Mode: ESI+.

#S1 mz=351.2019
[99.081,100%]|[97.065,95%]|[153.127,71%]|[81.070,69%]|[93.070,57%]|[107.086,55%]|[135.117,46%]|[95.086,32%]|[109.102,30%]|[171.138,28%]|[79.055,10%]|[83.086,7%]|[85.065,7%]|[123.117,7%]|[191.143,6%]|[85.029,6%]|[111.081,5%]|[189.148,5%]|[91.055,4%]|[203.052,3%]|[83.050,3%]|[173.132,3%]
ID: Tentative composition C16H31O8+. (p = 0.63). It comes off at 2.9 min.
Peak assignments: 191.143 C13H19O+ | 189.148 C10H21O3+ | 171.138 C10H19O2+ | 153.127 C10H17O+ | 135.117 C10H15+ | 123.117 C9H15+ | 111.081 C7H11O+ | 109.102 C8H13+ | 107.086 C8H11+ | 99.081 C6H11O+ | 97.065 C6H9O+ | 95.086 C7H11+ | 93.070 C7H9+ | 91.055 C7H7+ | 85.065 C5H9O+ | 85.029 C4H5O2+ | 83.086 C6H11+ | 81.070 C6H9+ | 79.055 C6H7+

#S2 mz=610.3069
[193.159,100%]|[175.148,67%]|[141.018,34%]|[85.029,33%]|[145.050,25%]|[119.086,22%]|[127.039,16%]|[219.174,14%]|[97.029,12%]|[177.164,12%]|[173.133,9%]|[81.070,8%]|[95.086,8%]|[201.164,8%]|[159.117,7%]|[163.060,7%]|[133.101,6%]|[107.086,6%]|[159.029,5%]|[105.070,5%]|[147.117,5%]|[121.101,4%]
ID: Likely formula C27H44O14 ([M+NH4]+, ion C27H48NO14+). (p = 0.96). It comes off at 3.1 min.
Peak assignments: 219.174 C15H23O+ | 201.164 C15H21+ | 193.159 C13H21O+ | 177.164 C13H21+ | 175.148 C13H19+ | 173.133 C13H17+ | 163.060 C6H11O5+ | 159.117 C12H15+ | 159.029 C6H7O5+ | 147.117 C11H15+ | 145.050 C6H9O4+ | 141.018 C6H5O4+ | 133.101 C10H13+ | 127.039 C6H7O3+ | 119.086 C9H11+ | 107.086 C8H11+ | 105.070 C8H9+ | 97.029 C5H5O2+ | 95.086 C7H11+ | 85.029 C4H5O2+ | 81.070 C6H9+

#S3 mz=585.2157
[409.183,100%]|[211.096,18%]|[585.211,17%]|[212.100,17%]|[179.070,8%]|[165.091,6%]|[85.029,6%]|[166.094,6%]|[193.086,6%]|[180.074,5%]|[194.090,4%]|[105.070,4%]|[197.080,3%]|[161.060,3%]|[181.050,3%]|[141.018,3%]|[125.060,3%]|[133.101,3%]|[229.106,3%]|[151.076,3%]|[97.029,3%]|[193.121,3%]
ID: Ion formula C25H38NaO14+; adduct and structure open. This ion alone may not settle the call. (p = 0.95). It comes off at 3.1 min.
Peak assignments: 585.211 precursor | 409.183 C19H30NaO8+ | 211.096 C11H15O4+ | 193.086 C11H13O3+ | 179.070 C10H11O3+ | 165.091 C10H13O2+ | 105.070 C8H9+ | 85.029 C4H5O2+

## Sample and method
Organism or sample type: Stachytarpheta cayennensis
MS platform: Q Exactive
Sample metadata: latitude and longitude as deposited: 21.62 N, 158.02 W; method: C18 reverse phase, positive mode, Q Exactive; material: plant; extract: methanol-water (4:1)
Study: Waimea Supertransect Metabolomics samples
